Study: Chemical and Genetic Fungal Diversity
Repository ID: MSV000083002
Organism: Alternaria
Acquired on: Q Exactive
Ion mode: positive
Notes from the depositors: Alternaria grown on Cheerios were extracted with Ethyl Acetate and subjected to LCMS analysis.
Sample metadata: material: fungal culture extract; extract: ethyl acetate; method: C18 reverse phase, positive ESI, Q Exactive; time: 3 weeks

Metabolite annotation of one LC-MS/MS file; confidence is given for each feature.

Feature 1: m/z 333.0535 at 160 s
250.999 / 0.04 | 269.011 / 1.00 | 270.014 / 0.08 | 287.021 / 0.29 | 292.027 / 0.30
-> Unknown.

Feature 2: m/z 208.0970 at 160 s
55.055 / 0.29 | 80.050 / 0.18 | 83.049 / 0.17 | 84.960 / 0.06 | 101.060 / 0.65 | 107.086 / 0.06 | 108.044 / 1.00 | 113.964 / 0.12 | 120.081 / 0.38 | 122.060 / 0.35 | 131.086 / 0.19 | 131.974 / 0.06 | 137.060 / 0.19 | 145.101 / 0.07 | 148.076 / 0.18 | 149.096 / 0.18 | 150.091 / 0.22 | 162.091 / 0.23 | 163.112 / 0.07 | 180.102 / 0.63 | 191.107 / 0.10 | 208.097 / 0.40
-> Ion formula C11H14NO3+; adduct and structure open.
Fragment ions: 55.055 = C4H7+ (loss of C7H7NO3); 80.050 = C5H6N+ (loss of C6H8O3); 83.049 = C5H7O+ (loss of C6H7NO2); 101.060 = C5H9O2+ (loss of C6H5NO); 107.086 = C8H11+ (loss of C3H3NO3); 108.044 = C6H6NO+ (loss of C5H8O2); 120.081 = C8H10N+ (loss of C3H4O3); 122.060 = C7H8NO+ (loss of C4H6O2); 131.086 = C10H11+ (loss of CH3NO3); 137.060 = C8H9O2+ (loss of C3H5NO); 148.076 = C9H10NO+ (loss of C2H4O2); 149.096 = C10H13O+ (loss of CHNO2); 150.091 = C9H12NO+ (loss of C2H2O2); 162.091 = C10H12NO+ (loss of CH2O2); 180.102 = C10H14NO2+ (loss of CO); 208.097 = C11H14NO3+ precursor

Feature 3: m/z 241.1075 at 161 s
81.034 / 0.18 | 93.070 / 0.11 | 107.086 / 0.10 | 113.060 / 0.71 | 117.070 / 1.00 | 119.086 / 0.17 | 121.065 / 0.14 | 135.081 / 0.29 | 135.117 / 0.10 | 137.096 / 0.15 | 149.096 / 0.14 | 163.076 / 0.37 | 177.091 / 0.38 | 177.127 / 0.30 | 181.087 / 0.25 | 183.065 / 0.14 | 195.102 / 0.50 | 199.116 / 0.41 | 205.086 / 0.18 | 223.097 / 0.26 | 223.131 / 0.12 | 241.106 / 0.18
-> C12H17O5+; most likely C12H16O5 as [M+H]+. No structure assigned.
Fragment ions: 81.034 = C5H5O+ (loss of C7H12O4); 93.070 = C7H9+ (loss of C5H8O5); 107.086 = C8H11+ (loss of C4H6O5); 113.060 = C6H9O2+ (loss of C6H8O3); 117.070 = C9H9+ (loss of C3H8O5); 119.086 = C9H11+ (loss of C3H6O5); 121.065 = C8H9O+ (loss of C4H8O4); 135.081 = C9H11O+ (loss of C3H6O4); 135.117 = C10H15+ (loss of C2H2O5); 137.096 = C9H13O+ (loss of C3H4O4); 149.096 = C10H13O+ (loss of C2H4O4); 163.076 = C10H11O2+ (loss of C2H6O3); 177.091 = C11H13O2+ (loss of CH2O2 + H2O); 181.087 = C10H13O3+ (loss of C2H4O2); 183.065 = C9H11O4+ (loss of C3H6O); 195.102 = C11H15O3+ (loss of CH2O2); 205.086 = C12H13O3+ (loss of 2 H2O); 223.097 = C12H15O4+ (loss of H2O); 241.106 = C12H17O5+ precursor
Ranked candidates for C12H16O5 [M+H]+: 2-carboxyethyl-5-furanpentanoic acid, O=C(O)CCCCc1ccc(CCC(=O)O)o1: 0.18; 3-methyl-5-carboxypropyl-2-furanpropanoic acid, Cc1cc(CCCC(=O)O)oc1CCC(=O)O: 0.04; not listed: 0.78

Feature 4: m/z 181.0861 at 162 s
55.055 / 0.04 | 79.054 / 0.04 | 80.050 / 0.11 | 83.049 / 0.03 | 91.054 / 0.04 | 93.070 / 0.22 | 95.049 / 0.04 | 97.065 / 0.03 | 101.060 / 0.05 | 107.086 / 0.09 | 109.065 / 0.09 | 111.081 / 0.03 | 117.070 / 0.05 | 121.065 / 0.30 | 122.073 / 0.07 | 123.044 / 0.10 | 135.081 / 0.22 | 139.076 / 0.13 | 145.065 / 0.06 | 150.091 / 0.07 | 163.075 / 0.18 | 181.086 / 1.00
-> Ion formula C10H13O3+; adduct and structure open.
Fragment ions: 55.055 = C4H7+ (loss of C6H6O3); 79.054 = C6H7+ (loss of C4H6O3); 83.049 = C5H7O+ (loss of C5H6O2); 91.054 = C7H7+ (loss of C3H6O3); 93.070 = C7H9+ (loss of C3H4O3); 95.049 = C6H7O+ (loss of C4H6O2); 97.065 = C6H9O+ (loss of C4H4O2); 101.060 = C5H9O2+ (loss of C5H4O); 107.086 = C8H11+ (loss of C2H2O3); 109.065 = C7H9O+ (loss of C3H4O2); 111.081 = C7H11O+ (loss of C3H2O2); 117.070 = C9H9+ (loss of CH2O2 + H2O); 121.065 = C8H9O+ (loss of C2H4O2); 122.073 = C8H10O+•; 123.044 = C7H7O2+ (loss of C3H6O); 135.081 = C9H11O+ (loss of CH2O2); 139.076 = C8H11O2+ (loss of C2H2O); 145.065 = C10H9O+ (loss of 2 H2O); 163.075 = C10H11O2+ (loss of H2O); 181.086 = C10H13O3+ precursor

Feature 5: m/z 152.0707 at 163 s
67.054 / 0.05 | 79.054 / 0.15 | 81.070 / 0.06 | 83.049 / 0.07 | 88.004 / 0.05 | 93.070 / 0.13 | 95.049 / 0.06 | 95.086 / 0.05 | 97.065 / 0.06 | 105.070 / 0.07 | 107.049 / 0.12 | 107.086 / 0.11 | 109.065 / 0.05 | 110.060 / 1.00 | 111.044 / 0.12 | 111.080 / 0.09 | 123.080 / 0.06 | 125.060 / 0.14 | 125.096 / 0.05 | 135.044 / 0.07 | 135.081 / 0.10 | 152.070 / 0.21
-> Ion formula C8H10NO2+; adduct and structure open.
Fragment ions: 67.054 = C5H7+ (loss of C3H3NO2); 79.054 = C6H7+ (loss of C2H3NO2); 81.070 = C6H9+ (loss of C2HNO2); 83.049 = C5H7O+ (loss of C3H3NO); 93.070 = C7H9+ (loss of CHNO2); 95.049 = C6H7O+ (loss of C2H3NO); 97.065 = C6H9O+ (loss of C2HNO); 107.049 = C7H7O+ (loss of CH3NO); 109.065 = C7H9O+ (loss of HNCO); 110.060 = C6H8NO+ (loss of C2H2O); 111.044 = C6H7O2+ (loss of C2H3N); 125.060 = C7H9O2+ (loss of HCN); 135.044 = C8H7O2+ (loss of NH3); 152.070 = C8H10NO2+ precursor

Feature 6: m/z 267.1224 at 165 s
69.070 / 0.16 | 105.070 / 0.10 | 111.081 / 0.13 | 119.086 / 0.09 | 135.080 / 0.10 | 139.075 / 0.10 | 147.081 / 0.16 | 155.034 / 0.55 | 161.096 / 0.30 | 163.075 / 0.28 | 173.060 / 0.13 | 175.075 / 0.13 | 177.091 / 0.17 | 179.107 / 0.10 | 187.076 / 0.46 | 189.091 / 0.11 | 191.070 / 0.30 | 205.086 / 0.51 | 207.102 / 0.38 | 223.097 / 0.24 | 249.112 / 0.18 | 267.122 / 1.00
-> Ion formula C14H19O5+; adduct and structure open.
Fragment ions: 69.070 = C5H9+ (loss of C9H10O5); 105.070 = C8H9+ (loss of C6H10O5); 111.081 = C7H11O+ (loss of C7H8O4); 119.086 = C9H11+ (loss of C5H8O5); 135.080 = C9H11O+ (loss of C5H8O4); 139.075 = C8H11O2+ (loss of C6H8O3); 147.081 = C10H11O+ (loss of C4H8O4); 155.034 = C7H7O4+ (loss of C7H12O); 161.096 = C11H13O+ (loss of C3H6O4); 163.075 = C10H11O2+ (loss of C4H8O3); 173.060 = C11H9O2+ (loss of C3H10O3); 175.075 = C11H11O2+ (loss of C3H8O3); 177.091 = C11H13O2+ (loss of C3H6O3); 179.107 = C11H15O2+ (loss of C3H4O3); 187.076 = C12H11O2+ (loss of C2H8O3); 189.091 = C12H13O2+ (loss of C2H6O3); 191.070 = C11H11O3+ (loss of C3H8O2); 205.086 = C12H13O3+ (loss of C2H6O2); 207.102 = C12H15O3+ (loss of C2H4O2); 223.097 = C12H15O4+ (loss of C2H4O); 249.112 = C14H17O4+ (loss of H2O); 267.122 = C14H19O5+ precursor

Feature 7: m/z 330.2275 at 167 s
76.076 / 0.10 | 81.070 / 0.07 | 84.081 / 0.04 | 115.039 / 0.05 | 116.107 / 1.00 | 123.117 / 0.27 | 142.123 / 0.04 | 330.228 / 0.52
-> C17H32NO5+; most likely C17H31NO5 as [M+H]+. No structure assigned.
Fragment ions: 76.076 = C3H10NO+; 81.070 = C6H9+; 84.081 = C5H10N+; 115.039 = C5H7O3+; 116.107 = C6H14NO+; 123.117 = C9H15+; 142.123 = C8H16NO+ (loss of C9H16O4); 330.228 = C17H32NO5+ precursor
Ranked candidates for C17H31NO5 [M+H]+: COCCN1C(C)(C)CC(OC(=O)CCCC(=O)O)CC1(C)C (in silico): 0.09; COCCN1C(C)(C)CC(OC(=O)CCC(=O)OC)CC1(C)C (in silico): 0.06; not listed: 0.85

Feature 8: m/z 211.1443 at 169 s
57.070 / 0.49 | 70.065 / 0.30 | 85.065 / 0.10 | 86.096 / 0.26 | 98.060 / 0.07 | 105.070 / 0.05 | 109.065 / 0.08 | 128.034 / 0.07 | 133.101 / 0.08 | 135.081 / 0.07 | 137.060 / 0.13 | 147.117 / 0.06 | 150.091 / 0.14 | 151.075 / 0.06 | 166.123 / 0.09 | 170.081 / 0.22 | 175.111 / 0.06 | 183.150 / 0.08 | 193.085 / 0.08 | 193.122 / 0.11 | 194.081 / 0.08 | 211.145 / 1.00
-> C11H19N2O2+; most likely C11H18N2O2 as [M+H]+. No structure assigned.
Fragment ions: 57.070 = C4H9+ (loss of C7H10N2O2); 70.065 = C4H8N+ (loss of C7H11NO2); 85.065 = C5H9O+ (loss of C6H10N2O); 86.096 = C5H12N+ (loss of C6H7NO2); 98.060 = C5H8NO+ (loss of C6H11NO); 105.070 = C8H9+ (loss of C3H10N2O2); 109.065 = C7H9O+ (loss of C4H10N2O); 133.101 = C10H13+ (loss of CH6N2O2); 135.081 = C9H11O+ (loss of C2H8N2O); 137.060 = C8H9O2+ (loss of C3H10N2); 150.091 = C9H12NO+ (loss of C2H7NO); 151.075 = C9H11O2+ (loss of C2H8N2); 166.123 = C10H16NO+ (loss of CH3NO); 183.150 = C10H19N2O+ (loss of CO); 211.145 = C11H19N2O2+ precursor
Ranked candidates for C11H18N2O2 [M+H]+: Cyclo(proline-leucine), CC(C)CC1NC(=O)C2CCCN2C1=O: 0.29; CC(C)CC1C(=O)NC2CCCN2C1=O: 0.04; not listed: 0.67

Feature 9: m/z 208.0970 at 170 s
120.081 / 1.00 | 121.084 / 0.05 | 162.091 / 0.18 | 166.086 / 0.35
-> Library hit: N-acetylphenylalanine; C11H13NO3; [M+H]+; CC(=O)NC(Cc1ccccc1)C(=O)O.
Fragment ions: 120.081 = C8H10N+ phenylalanine immonium; 162.091 = C10H12NO+ (loss of CH2O2); 166.086 = C9H12NO2+ (loss of C2H2O)

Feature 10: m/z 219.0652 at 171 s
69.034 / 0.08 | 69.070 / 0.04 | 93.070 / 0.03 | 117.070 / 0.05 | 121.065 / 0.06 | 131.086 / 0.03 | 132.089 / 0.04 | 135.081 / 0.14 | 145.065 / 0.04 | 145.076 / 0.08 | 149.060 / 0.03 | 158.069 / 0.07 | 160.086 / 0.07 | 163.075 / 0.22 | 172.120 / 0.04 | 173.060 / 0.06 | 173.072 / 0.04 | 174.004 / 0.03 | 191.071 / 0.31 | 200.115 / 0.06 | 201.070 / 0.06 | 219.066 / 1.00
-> Ion formula C12H11O4+; adduct and structure open.
Fragment ions: 69.034 = C4H5O+ (loss of C8H6O3); 117.070 = C9H9+ (loss of C3H2O4); 121.065 = C8H9O+ (loss of C4H2O3); 131.086 = C10H11+ (loss of C2O4); 135.081 = C9H11O+ (loss of C3O3); 145.065 = C10H9O+ (loss of C2H2O3); 149.060 = C9H9O2+ (loss of C3H2O2); 163.075 = C10H11O2+ (loss of C2O2); 173.060 = C11H9O2+ (loss of CH2O2); 191.071 = C11H11O3+ (loss of CO); 219.066 = C12H11O4+ precursor
Ranked candidates: Radicinin, CC=Cc1cc2c(c(=O)o1)C(=O)C(O)C(C)O2 as [M+H-H2O]+: 0.16; 5,8-dihydroxy-6,7-dimethylnaphthalene-1,4-dione, Cc1c(C)c(O)c2c(c1O)C(=O)C=CC2=O as [M+H]+: 0.05; not listed: 0.79

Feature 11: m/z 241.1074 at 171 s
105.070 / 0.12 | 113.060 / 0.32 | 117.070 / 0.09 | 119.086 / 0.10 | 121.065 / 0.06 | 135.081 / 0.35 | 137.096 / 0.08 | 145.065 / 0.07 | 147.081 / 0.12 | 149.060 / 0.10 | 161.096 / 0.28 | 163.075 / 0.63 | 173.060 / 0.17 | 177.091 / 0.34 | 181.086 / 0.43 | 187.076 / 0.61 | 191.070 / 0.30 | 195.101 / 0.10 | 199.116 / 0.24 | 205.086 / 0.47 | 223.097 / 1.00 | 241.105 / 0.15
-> C12H17O5+; most likely C12H16O5 as [M+H]+. No structure assigned.
Fragment ions: 105.070 = C8H9+ (loss of C4H8O5); 113.060 = C6H9O2+ (loss of C6H8O3); 117.070 = C9H9+ (loss of C3H8O5); 119.086 = C9H11+ (loss of C3H6O5); 121.065 = C8H9O+ (loss of C4H8O4); 135.081 = C9H11O+ (loss of C3H6O4); 137.096 = C9H13O+ (loss of C3H4O4); 145.065 = C10H9O+ (loss of C2H8O4); 147.081 = C10H11O+ (loss of C2H6O4); 149.060 = C9H9O2+ (loss of C3H8O3); 161.096 = C11H13O+ (loss of CH4O4); 163.075 = C10H11O2+ (loss of C2H6O3); 173.060 = C11H9O2+ (loss of CH8O3); 177.091 = C11H13O2+ (loss of CH2O2 + H2O); 181.086 = C10H13O3+ (loss of C2H4O2); 187.076 = C12H11O2+ (loss of 3 H2O); 191.070 = C11H11O3+ (loss of CH6O2); 195.101 = C11H15O3+ (loss of CH2O2); 205.086 = C12H13O3+ (loss of 2 H2O); 223.097 = C12H15O4+ (loss of H2O); 241.105 = C12H17O5+ precursor

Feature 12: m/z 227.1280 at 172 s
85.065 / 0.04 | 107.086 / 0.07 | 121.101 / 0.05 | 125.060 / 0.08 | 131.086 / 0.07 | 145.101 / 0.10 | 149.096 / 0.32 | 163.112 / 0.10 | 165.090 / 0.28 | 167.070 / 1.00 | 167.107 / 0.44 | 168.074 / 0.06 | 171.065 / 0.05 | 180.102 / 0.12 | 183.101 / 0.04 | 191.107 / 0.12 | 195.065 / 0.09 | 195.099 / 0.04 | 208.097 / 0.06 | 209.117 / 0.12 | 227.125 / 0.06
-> C12H19O4+; most likely C12H18O4 as [M+H]+. No structure assigned.
Fragment ions: 85.065 = C5H9O+ (loss of C7H10O3); 107.086 = C8H11+ (loss of C4H8O4); 125.060 = C7H9O2+ (loss of C5H10O2); 131.086 = C10H11+ (loss of C2H8O4); 145.101 = C11H13+ (loss of CH6O4); 149.096 = C10H13O+ (loss of C2H6O3); 163.112 = C11H15O+ (loss of CH2O2 + H2O); 167.070 = C9H11O3+ (loss of C3H8O); 167.107 = C10H15O2+ (loss of C2H4O2); 171.065 = C8H11O4+ (loss of C4H8); 183.101 = C10H15O3+ (loss of C2H4O); 191.107 = C12H15O2+ (loss of 2 H2O); 209.117 = C12H17O3+ (loss of H2O)

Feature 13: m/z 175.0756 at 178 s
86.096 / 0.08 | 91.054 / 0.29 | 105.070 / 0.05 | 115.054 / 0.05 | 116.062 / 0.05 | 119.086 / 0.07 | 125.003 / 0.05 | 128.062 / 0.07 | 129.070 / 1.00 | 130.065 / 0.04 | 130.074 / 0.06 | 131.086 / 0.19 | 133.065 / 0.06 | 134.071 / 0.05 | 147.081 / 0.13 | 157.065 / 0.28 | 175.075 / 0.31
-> Ion formula C11H11O2+; adduct and structure open.
Fragment ions: 91.054 = C7H7+ (loss of C4H4O2); 105.070 = C8H9+ (loss of C3H2O2); 115.054 = C9H7+ (loss of C2H4O2); 119.086 = C9H11+ (loss of C2O2); 129.070 = C10H9+ (loss of CH2O2); 131.086 = C10H11+ (loss of CO2); 133.065 = C9H9O+ (loss of C2H2O); 147.081 = C10H11O+ (loss of CO); 157.065 = C11H9O+ (loss of H2O); 175.075 = C11H11O2+ precursor

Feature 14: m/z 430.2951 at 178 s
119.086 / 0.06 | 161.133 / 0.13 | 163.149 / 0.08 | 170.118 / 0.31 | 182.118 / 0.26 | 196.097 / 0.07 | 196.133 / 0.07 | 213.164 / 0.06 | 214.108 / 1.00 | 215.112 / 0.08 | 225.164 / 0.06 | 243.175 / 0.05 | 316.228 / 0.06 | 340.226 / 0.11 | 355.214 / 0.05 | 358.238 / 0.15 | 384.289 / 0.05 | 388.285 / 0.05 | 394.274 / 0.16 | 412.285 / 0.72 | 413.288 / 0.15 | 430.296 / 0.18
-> [M+H]+ of C26H39NO4; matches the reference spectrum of CCC(C)c1c(O)c(C(=O)C2C3C(C)CC(C)CC3C=CC2C2(C)OC2C)c(O)n1C.
Fragment ions: 119.086 = C9H11+; 161.133 = C12H17+; 163.149 = C12H19+; 170.118 = C9H16NO2+ (piece *c1c(O)c(C(C)CC)n(C)c1O); 182.118 = C10H16NO2+; 196.097 = C10H14NO3+ (piece *C(=O)c1c(O)c(C(C)CC)n(C)c1O); 196.133 = C11H18NO2+; 213.164 = C16H21+; 214.108 = C10H16NO4+; 225.164 = C17H21+; 243.175 = C17H23O+ (loss of C9H17NO3); 316.228 = C20H30NO2+ (loss of C6H10O2); 358.238 = C22H32NO3+ (piece *C1C=CC2CC(C)CC(C)C2C1C(=O)c1c(O)c(C(C)CC)n(C)c1O); 384.289 = C25H38NO2+ (loss of CH2O2); 388.285 = C24H38NO3+ (loss of C2H2O); 394.274 = C26H36NO2+ (loss of 2 H2O); 412.285 = C26H38NO3+ (loss of H2O); 430.296 = C26H40NO4+ precursor

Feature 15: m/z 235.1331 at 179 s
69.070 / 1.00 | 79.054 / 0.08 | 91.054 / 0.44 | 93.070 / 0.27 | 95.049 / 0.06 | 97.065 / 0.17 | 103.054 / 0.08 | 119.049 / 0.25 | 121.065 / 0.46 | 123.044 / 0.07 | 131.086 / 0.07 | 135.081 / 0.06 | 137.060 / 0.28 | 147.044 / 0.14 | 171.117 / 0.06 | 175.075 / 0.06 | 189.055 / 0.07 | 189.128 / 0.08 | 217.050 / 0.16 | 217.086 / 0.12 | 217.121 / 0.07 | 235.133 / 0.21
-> Ion formula C14H19O3+; adduct and structure open.
Fragment ions: 69.070 = C5H9+ (loss of C9H10O3); 79.054 = C6H7+ (loss of C8H12O3); 91.054 = C7H7+ (loss of C7H12O3); 93.070 = C7H9+ (loss of C7H10O3); 95.049 = C6H7O+ (loss of C8H12O2); 97.065 = C6H9O+ (loss of C8H10O2); 103.054 = C8H7+ (loss of C6H12O3); 119.049 = C8H7O+ (loss of C6H12O2); 121.065 = C8H9O+ (loss of C6H10O2); 123.044 = C7H7O2+ (loss of C7H12O); 131.086 = C10H11+ (loss of C4H8O3); 135.081 = C9H11O+ (loss of C5H8O2); 137.060 = C8H9O2+ (loss of C6H10O); 147.044 = C9H7O2+ (loss of C5H12O); 171.117 = C13H15+ (loss of CH2O2 + H2O); 175.075 = C11H11O2+ (loss of C3H8O); 189.128 = C13H17O+ (loss of CH2O2); 235.133 = C14H19O3+ precursor

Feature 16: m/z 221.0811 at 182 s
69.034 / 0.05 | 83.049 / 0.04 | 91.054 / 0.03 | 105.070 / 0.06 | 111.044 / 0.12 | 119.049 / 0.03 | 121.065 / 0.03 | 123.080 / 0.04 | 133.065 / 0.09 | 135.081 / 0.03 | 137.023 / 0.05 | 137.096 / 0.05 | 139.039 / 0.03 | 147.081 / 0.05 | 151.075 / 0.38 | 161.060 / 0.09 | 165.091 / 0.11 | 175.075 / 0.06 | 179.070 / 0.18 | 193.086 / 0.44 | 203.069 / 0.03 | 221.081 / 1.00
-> Ion formula C12H13O4+; adduct and structure open.
Fragment ions: 69.034 = C4H5O+ (loss of C8H8O3); 83.049 = C5H7O+ (loss of C7H6O3); 91.054 = C7H7+ (loss of C5H6O4); 105.070 = C8H9+ (loss of C4H4O4); 111.044 = C6H7O2+ (loss of C6H6O2); 119.049 = C8H7O+ (loss of C4H6O3); 121.065 = C8H9O+ (loss of C4H4O3); 123.080 = C8H11O+ (loss of C4H2O3); 133.065 = C9H9O+ (loss of C3H4O3); 135.081 = C9H11O+ (loss of C3H2O3); 137.023 = C7H5O3+ (loss of C5H8O); 137.096 = C9H13O+ (loss of C3O3); 139.039 = C7H7O3+ (loss of C5H6O); 147.081 = C10H11O+ (loss of C2H2O3); 151.075 = C9H11O2+ (loss of C3H2O2); 161.060 = C10H9O2+ (loss of C2H4O2); 165.091 = C10H13O2+ (loss of C2O2); 175.075 = C11H11O2+ (loss of CH2O2); 179.070 = C10H11O3+ (loss of C2H2O); 193.086 = C11H13O3+ (loss of CO); 221.081 = C12H13O4+ precursor

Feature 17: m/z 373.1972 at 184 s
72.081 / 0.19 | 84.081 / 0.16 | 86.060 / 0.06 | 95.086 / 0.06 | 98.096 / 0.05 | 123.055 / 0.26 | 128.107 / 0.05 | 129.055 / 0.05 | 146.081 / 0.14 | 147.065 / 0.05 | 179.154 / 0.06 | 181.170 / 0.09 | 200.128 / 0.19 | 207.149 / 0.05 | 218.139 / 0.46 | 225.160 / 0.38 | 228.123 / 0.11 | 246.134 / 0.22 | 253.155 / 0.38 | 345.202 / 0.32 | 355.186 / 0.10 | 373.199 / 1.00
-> C17H29N2O7+; most likely C17H28N2O7 as [M+H]+. No structure assigned.
Fragment ions: 72.081 = C4H10N+; 84.081 = C5H10N+; 86.060 = C4H8NO+; 95.086 = C7H11+; 98.096 = C6H12N+; 123.055 = C6H7N2O+; 128.107 = C7H14NO+; 129.055 = C6H9O3+; 146.081 = C6H12NO3+; 147.065 = C6H11O4+; 179.154 = C11H19N2+ (loss of C6H10O7); 181.170 = C11H21N2+ (loss of C6H8O7); 200.128 = C10H18NO3+ (loss of C7H11NO4); 207.149 = C12H19N2O+ (loss of C5H10O6); 218.139 = C10H20NO4+ (loss of C7H9NO3); 225.160 = C12H21N2O2+ (loss of C5H8O5); 228.123 = C11H18NO4+ (loss of C6H11NO3); 246.134 = C11H20NO5+ (loss of C6H9NO2); 253.155 = C13H21N2O3+ (loss of C4H8O4); 345.202 = C16H29N2O6+ (loss of CO); 355.186 = C17H27N2O6+ (loss of H2O); 373.199 = C17H29N2O7+ precursor

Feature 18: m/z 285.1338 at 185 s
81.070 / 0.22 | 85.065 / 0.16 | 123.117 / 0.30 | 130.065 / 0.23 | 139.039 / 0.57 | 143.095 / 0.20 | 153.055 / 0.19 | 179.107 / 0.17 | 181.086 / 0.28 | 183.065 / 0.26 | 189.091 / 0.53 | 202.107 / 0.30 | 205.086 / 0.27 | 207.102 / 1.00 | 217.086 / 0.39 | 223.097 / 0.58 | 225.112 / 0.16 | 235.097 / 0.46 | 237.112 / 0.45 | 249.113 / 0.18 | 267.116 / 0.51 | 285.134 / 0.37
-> C14H21O6+; most likely C14H20O6 as [M+H]+. No structure assigned.
Fragment ions: 81.070 = C6H9+; 85.065 = C5H9O+; 123.117 = C9H15+ (loss of C5H6O6); 139.039 = C7H7O3+ (loss of C7H14O3); 153.055 = C8H9O3+ (loss of C6H12O3); 179.107 = C11H15O2+ (loss of C3H6O4); 181.086 = C10H13O3+ (loss of C4H8O3); 183.065 = C9H11O4+ (loss of C5H10O2); 189.091 = C12H13O2+ (loss of C2H8O4); 205.086 = C12H13O3+ (loss of C2H8O3); 207.102 = C12H15O3+ (loss of C2H6O3); 217.086 = C13H13O3+ (loss of CH8O3); 223.097 = C12H15O4+ (loss of C2H6O2); 225.112 = C12H17O4+ (loss of C2H4O2); 235.097 = C13H15O4+ (loss of CH6O2); 237.112 = C13H17O4+ (loss of CH4O2); 249.113 = C14H17O4+ (loss of 2 H2O); 285.134 = C14H21O6+ precursor

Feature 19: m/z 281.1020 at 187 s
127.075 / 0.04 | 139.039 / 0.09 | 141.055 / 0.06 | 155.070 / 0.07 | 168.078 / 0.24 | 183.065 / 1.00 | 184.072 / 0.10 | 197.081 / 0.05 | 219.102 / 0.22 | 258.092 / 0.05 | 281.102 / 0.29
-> Ion formula C14H17O6+; adduct and structure open.
Fragment ions: 127.075 = C7H11O2+ (loss of C7H6O4); 139.039 = C7H7O3+ (loss of C7H10O3); 141.055 = C7H9O3+ (loss of C7H8O3); 155.070 = C8H11O3+ (loss of C6H6O3); 168.078 = C9H12O3+•; 183.065 = C9H11O4+ (loss of C5H6O2); 197.081 = C10H13O4+ (loss of C4H4O2); 219.102 = C13H15O3+ (loss of CH2O3); 281.102 = C14H17O6+ precursor

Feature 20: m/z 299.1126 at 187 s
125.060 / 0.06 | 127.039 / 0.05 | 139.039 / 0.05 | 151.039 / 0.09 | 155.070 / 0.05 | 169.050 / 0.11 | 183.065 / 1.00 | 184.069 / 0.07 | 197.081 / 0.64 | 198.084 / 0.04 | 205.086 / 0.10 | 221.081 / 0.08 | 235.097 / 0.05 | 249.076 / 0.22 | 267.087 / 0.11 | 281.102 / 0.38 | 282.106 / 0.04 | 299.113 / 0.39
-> Ion formula C14H19O7+; adduct and structure open.
Fragment ions: 125.060 = C7H9O2+ (loss of C7H10O5); 127.039 = C6H7O3+ (loss of C8H12O4); 139.039 = C7H7O3+ (loss of C7H12O4); 151.039 = C8H7O3+ (loss of C6H12O4); 155.070 = C8H11O3+ (loss of C6H8O4); 169.050 = C8H9O4+ (loss of C6H10O3); 183.065 = C9H11O4+ (loss of C5H8O3); 197.081 = C10H13O4+ (loss of C4H6O3); 205.086 = C12H13O3+ (loss of C2H6O4); 221.081 = C12H13O4+ (loss of C2H6O3); 235.097 = C13H15O4+ (loss of CH2O2 + H2O); 249.076 = C13H13O5+ (loss of CH6O2); 267.087 = C13H15O6+ (loss of CH4O); 281.102 = C14H17O6+ (loss of H2O); 299.113 = C14H19O7+ precursor

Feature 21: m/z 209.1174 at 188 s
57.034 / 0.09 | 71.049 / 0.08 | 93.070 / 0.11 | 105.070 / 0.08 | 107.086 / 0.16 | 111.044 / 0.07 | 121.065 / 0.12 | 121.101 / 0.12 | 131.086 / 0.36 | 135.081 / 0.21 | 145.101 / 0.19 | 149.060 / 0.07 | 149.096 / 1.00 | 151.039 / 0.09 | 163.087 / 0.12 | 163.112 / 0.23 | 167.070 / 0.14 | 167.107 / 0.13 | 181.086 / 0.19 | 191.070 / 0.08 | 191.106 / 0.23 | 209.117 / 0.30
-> Ion formula C12H17O3+; adduct and structure open.
Fragment ions: 57.034 = C3H5O+ (loss of C9H12O2); 71.049 = C4H7O+ (loss of C8H10O2); 93.070 = C7H9+ (loss of C5H8O3); 105.070 = C8H9+ (loss of C4H8O3); 107.086 = C8H11+ (loss of C4H6O3); 111.044 = C6H7O2+ (loss of C6H10O); 121.065 = C8H9O+ (loss of C4H8O2); 131.086 = C10H11+ (loss of C2H6O3); 135.081 = C9H11O+ (loss of C3H6O2); 145.101 = C11H13+ (loss of CH2O2 + H2O); 149.060 = C9H9O2+ (loss of C3H8O); 149.096 = C10H13O+ (loss of C2H4O2); 151.039 = C8H7O3+ (loss of C4H10); 163.112 = C11H15O+ (loss of CH2O2); 167.070 = C9H11O3+ (loss of C3H6); 167.107 = C10H15O2+ (loss of C2H2O); 181.086 = C10H13O3+ (loss of C2H4); 191.106 = C12H15O2+ (loss of H2O); 209.117 = C12H17O3+ precursor

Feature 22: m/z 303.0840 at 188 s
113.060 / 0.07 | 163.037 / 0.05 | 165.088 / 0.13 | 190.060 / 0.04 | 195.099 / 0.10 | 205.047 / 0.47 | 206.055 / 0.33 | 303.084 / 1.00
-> C14H16NaO6+; most likely C14H16O6 as [M+Na]+. No structure assigned.
Fragment ions: 113.060 = C6H9O2+ (loss of C8H7NaO4); 163.037 = C7H8NaO3+ (loss of C7H8O3); 205.047 = C9H10NaO4+ (loss of C5H6O2); 206.055 = C9H11NaO4+•; 303.084 = C14H16NaO6+ precursor
Ranked candidates for C14H16O6 [M+Na]+: COc1cc(C(C)(O)C2OC(=O)C=C2C)oc(=O)c1C (in silico): 0.14; COC1=CC(=O)OC2(C)C1C1C(OC)=CC(=O)OC12C: 0.04; not listed: 0.82

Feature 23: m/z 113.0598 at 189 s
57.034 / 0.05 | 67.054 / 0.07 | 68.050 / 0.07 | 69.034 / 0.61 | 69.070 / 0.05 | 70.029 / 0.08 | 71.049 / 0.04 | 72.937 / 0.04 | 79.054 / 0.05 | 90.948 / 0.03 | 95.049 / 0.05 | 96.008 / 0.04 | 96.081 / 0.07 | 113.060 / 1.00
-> Ion formula C6H9O2+; adduct and structure open. Possibly formed in the source.
Fragment ions: 57.034 = C3H5O+ (loss of C3H4O); 67.054 = C5H7+ (loss of CH2O2); 69.034 = C4H5O+ (loss of C2H4O); 69.070 = C5H9+ (loss of CO2); 71.049 = C4H7O+ (loss of C2H2O); 95.049 = C6H7O+ (loss of H2O); 113.060 = C6H9O2+ precursor

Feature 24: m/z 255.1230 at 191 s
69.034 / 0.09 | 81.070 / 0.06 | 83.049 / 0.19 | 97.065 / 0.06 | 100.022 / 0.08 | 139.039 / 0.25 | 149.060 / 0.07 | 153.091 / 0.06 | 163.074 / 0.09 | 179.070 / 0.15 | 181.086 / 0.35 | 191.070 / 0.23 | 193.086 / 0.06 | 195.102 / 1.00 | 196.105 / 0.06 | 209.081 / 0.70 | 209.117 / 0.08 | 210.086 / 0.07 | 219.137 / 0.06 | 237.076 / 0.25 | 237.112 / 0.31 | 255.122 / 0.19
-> C13H19O5+; most likely C13H18O5 as [M+H]+. No structure assigned.
Fragment ions: 69.034 = C4H5O+ (loss of C9H14O4); 81.070 = C6H9+ (loss of C7H10O5); 83.049 = C5H7O+ (loss of C8H12O4); 97.065 = C6H9O+ (loss of C7H10O4); 139.039 = C7H7O3+ (loss of C6H12O2); 149.060 = C9H9O2+ (loss of C4H10O3); 153.091 = C9H13O2+ (loss of C4H6O3); 179.070 = C10H11O3+ (loss of C3H8O2); 181.086 = C10H13O3+ (loss of C3H6O2); 191.070 = C11H11O3+ (loss of C2H8O2); 193.086 = C11H13O3+ (loss of C2H6O2); 195.102 = C11H15O3+ (loss of C2H4O2); 209.081 = C11H13O4+ (loss of C2H6O); 209.117 = C12H17O3+ (loss of CH2O2); 237.112 = C13H17O4+ (loss of H2O); 255.122 = C13H19O5+ precursor

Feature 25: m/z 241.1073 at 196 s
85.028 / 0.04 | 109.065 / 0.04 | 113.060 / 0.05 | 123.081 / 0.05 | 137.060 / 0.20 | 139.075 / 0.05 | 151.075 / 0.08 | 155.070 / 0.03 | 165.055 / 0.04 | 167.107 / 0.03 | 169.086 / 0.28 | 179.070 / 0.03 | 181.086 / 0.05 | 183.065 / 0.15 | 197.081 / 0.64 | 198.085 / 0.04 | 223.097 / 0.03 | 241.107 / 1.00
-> C12H17O5+; most likely C12H16O5 as [M+H]+. No structure assigned.
Fragment ions: 85.028 = C4H5O2+ (loss of C8H12O3); 109.065 = C7H9O+ (loss of C5H8O4); 113.060 = C6H9O2+ (loss of C6H8O3); 123.081 = C8H11O+ (loss of C4H6O4); 137.060 = C8H9O2+ (loss of C4H8O3); 139.075 = C8H11O2+ (loss of C4H6O3); 151.075 = C9H11O2+ (loss of C3H6O3); 155.070 = C8H11O3+ (loss of C4H6O2); 165.055 = C9H9O3+ (loss of C3H8O2); 167.107 = C10H15O2+ (loss of C2H2O3); 169.086 = C9H13O3+ (loss of C3H4O2); 179.070 = C10H11O3+ (loss of C2H6O2); 181.086 = C10H13O3+ (loss of C2H4O2); 183.065 = C9H11O4+ (loss of C3H6O); 197.081 = C10H13O4+ (loss of C2H4O); 223.097 = C12H15O4+ (loss of H2O); 241.107 = C12H17O5+ precursor
